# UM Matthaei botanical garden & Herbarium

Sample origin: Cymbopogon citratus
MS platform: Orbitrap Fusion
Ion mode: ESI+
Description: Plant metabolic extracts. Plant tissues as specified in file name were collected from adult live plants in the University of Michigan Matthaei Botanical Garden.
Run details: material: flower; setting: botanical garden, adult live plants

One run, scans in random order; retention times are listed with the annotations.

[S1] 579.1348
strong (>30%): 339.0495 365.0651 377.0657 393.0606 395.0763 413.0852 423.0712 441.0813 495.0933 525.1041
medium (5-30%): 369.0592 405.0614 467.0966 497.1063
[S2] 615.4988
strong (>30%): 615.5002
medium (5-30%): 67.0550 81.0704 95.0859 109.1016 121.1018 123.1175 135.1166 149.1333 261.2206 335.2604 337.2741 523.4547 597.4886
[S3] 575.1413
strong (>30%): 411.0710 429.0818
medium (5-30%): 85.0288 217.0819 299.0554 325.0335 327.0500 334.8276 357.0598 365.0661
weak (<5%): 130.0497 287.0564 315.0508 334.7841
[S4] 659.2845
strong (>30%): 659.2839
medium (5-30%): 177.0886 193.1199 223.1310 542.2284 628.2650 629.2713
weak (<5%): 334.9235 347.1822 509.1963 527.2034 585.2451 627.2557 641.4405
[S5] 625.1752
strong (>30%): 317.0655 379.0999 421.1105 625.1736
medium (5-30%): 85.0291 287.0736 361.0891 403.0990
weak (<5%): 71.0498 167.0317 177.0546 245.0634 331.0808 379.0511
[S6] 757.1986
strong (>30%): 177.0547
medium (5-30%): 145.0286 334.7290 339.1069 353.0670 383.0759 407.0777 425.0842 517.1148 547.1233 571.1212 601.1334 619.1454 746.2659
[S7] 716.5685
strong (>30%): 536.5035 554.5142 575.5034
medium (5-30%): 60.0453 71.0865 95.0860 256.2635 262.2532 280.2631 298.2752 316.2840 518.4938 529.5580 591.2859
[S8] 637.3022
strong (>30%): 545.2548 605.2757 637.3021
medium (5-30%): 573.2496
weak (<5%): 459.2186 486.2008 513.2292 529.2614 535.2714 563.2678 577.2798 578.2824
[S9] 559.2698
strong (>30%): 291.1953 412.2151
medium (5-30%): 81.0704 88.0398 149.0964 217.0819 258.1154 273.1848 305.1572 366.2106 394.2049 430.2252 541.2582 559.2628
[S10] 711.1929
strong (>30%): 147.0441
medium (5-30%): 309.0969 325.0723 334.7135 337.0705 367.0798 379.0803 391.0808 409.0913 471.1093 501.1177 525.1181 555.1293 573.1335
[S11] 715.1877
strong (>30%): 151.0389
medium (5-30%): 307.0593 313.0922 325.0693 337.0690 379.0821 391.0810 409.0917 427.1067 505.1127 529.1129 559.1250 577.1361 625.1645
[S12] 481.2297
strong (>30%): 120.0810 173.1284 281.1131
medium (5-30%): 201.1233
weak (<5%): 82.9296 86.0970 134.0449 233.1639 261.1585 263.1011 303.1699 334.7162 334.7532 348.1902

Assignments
S1 (579.1348): Ion C26H27O15+, likely [M+H]+ of C26H26O15; structure open. Likely class: Flavonoids. Retention time: 3.8 min.
Peak assignments: 339.0495 C18H11O7+; 365.0651 C20H13O7+; 369.0592 C19H13O8+; 395.0763 C21H15O8+; 413.0852 C21H17O9+; 441.0813 C22H17O10+; 467.0966 C24H19O10+; 495.0933 C25H19O11+ (loss of CH8O4); 497.1063 C25H21O11+ (loss of CH6O4); 525.1041 C26H21O12+ (loss of 3 H2O)
S2 (615.4988): Best ion formula, uncertain: C39H67O5+. Retention time: 8.2 min.
Peak assignments: 67.0550 C5H7+; 81.0704 C6H9+; 95.0859 C7H11+; 109.1016 C8H13+; 121.1018 C9H13+; 123.1175 C9H15+; 135.1166 C10H15+; 149.1333 C11H17+; 261.2206 C18H29O+; 337.2741 C21H37O3+; 597.4886 C39H65O4+ (loss of H2O); 615.5002 C39H67O5+ (precursor)
S3 (575.1413): Ion C27H27O14+, likely [M+H]+ of C27H26O14; structure open. Retention time: 5.2 min.
Peak assignments: 85.0288 C4H5O2+; 287.0564 C15H11O6+; 299.0554 C16H11O6+; 315.0508 C16H11O7+; 325.0335 C17H9O7+; 327.0500 C17H11O7+; 357.0598 C18H13O8+; 365.0661 C20H13O7+; 411.0710 C21H15O9+; 429.0818 C21H17O10+
S4 (659.2845): Ion C37H40N4NaO6+, likely [M+Na]+ of C37H40N4O6; structure open. Another ion of the same compound would help confirm this. Retention time: 8.4 min.
Peak assignments: 177.0886 C9H14NaO2+; 193.1199 C10H18NaO2+; 223.1310 C11H20NaO3+; 347.1822 C18H28NaO5+; 585.2451 C34H34N4NaO4+ (loss of C3H6O2); 627.2557 C36H36N4NaO5+ (loss of CH4O); 628.2650 C36H37N4NaO5+•; 629.2713 C36H38N4NaO5+ (loss of CH2O); 659.2839 C37H40N4NaO6+ (precursor)
S5 (625.1752): Ion C26H34NaO16+, likely [M+Na]+ of C26H34O16; structure open. Retention time: 4.6 min.
Peak assignments: 71.0498 C4H7O+; 85.0291 C4H5O2+; 167.0317 C6H8NaO4+; 287.0736 C10H16NaO8+; 317.0655 C16H13O7+; 361.0891 C16H18NaO8+; 379.0999 C16H20NaO9+; 403.0990 C18H20NaO9+; 421.1105 C18H22NaO10+; 625.1736 C26H34NaO16+ (precursor)
S6 (757.1986): Ion C36H37O18+, likely [M+H]+ of C36H36O18; structure open. Likely class: Flavonoids. Retention time: 4.4 min.
Peak assignments: 145.0286 C9H5O2+; 177.0547 C10H9O3+; 339.1069 C16H19O8+; 353.0670 C19H13O7+; 383.0759 C20H15O8+; 407.0777 C22H15O8+; 517.1148 C28H21O10+; 547.1233 C29H23O11+; 619.1454 C32H27O13+
S7 (716.5685): Ion C40H78NO9+, likely [M+H]+ of C40H77NO9; structure open. Retention time: 7.4 min.
Peak assignments: 60.0453 C2H6NO+; 71.0865 C5H11+; 95.0860 C7H11+; 256.2635 C16H34NO+; 262.2532 C18H32N+; 280.2631 C18H34NO+; 298.2752 C18H36NO2+; 316.2840 C18H38NO3+; 518.4938 C34H64NO2+; 536.5035 C34H66NO3+; 554.5142 C34H68NO4+; 575.5034 C37H67O4+
S8 (637.3022): Ion C37H41N4O6+, likely [M+H]+ of C37H40N4O6; structure open. Likely class: Tetrapyrroles and derivatives. Retention time: 8.4 min.
Ranked candidates for C37H40N4O6 [M+H]+: C=Cc1c(C)c2cc3nc(c(CC(=O)OC)c4nc(cc5[nH]c(cc1[nH]2)c(C)c5CC)C(C)=C4C(=O)OC)C(=CCC(=O)OC)C3C 0.19; C=Cc1c(C)c2cc3nc(c(CCC(=O)OC)c4nc(cc5[nH]c(cc1[nH]2)c(C)c5CC)C(C)=C4C(=O)OC)C(CCC(=O)O)=C3C 0.03; none of these 0.78
Peak assignments: 545.2548 C34H33N4O3+ (loss of C3H8O3); 563.2678 C34H35N4O4+ (loss of C3H6O2); 573.2496 C35H33N4O4+ (loss of C2H8O2); 605.2757 C36H37N4O5+ (loss of CH4O); 637.3021 C37H41N4O6+ (precursor)
S9 (559.2698): C25H33F2N10O3+ fits the precursor and fragments; [M+H]+ of C25H32F2N10O3. Structure not assigned. Retention time: 5.5 min.
Peak assignments: 81.0704 C6H9+; 88.0398 C3H6NO2+; 217.0819 C14H11F2+; 430.2252 C22H29FN5O3+; 541.2582 C25H31F2N10O2+ (loss of H2O)
S10 (711.1929): Ion C35H35O16+, likely [M+H]+ of C35H34O16; structure open. Retention time: 4.6 min.
Peak assignments: 147.0441 C9H7O2+; 309.0969 C15H17O7+; 325.0723 C18H13O6+; 337.0705 C19H13O6+; 367.0798 C20H15O7+; 379.0803 C21H15O7+; 391.0808 C22H15O7+; 409.0913 C22H17O8+; 471.1093 C27H19O8+; 501.1177 C28H21O9+
S11 (715.1877): Ion C34H35O17+, likely [M+H]+ of C34H34O17; structure open. Retention time: 4.4 min.
Ranked candidates for C34H34O17 [M+H]+: COc1cc(C(=O)OC2C(c3c(O)c(C4OCC(O)C(O)C4O)c(O)c4c(=O)cc(-c5ccc(O)cc5)oc34)OC(CO)C(O)C2O)ccc1O (in silico) 0.07; COc1cc(C(=O)OC2C(c3c(O)c(C4OC(CO)C(O)C(O)C4O)c(O)c4c(=O)cc(-c5ccc(O)cc5)oc34)OCC(O)C2O)ccc1O (in silico) 0.03; none of these 0.90
Peak assignments: 151.0389 C8H7O3+; 307.0593 C18H11O5+; 313.0922 C14H17O8+; 325.0693 C18H13O6+; 379.0821 C21H15O7+; 391.0810 C22H15O7+; 409.0917 C22H17O8+; 427.1067 C15H23O14+; 505.1127 C27H21O10+; 577.1361 C30H25O12+
S12 (481.2297): Ion C22H33N4O8+, likely [M+H]+ of C22H32N4O8; structure open. Retention time: 4.2 min.
Ranked candidates for C22H32N4O8 [M+H]+: CC(C)CC(NC(=O)C(N)CO)C(=O)NC(Cc1ccccc1)C(=O)NC(CC(=O)O)C(=O)O (in silico) 0.15; CCC(C)C(NC(=O)C(N)CO)C(=O)NC(Cc1ccccc1)C(=O)NC(CC(=O)O)C(=O)O (in silico) 0.06; none of these 0.79
Peak assignments: 86.0970 C5H12N+; 120.0810 C8H10N+; 173.1284 C8H17N2O2+; 201.1233 C9H17N2O3+; 281.1131 C13H17N2O5+; 303.1699 C17H23N2O3+
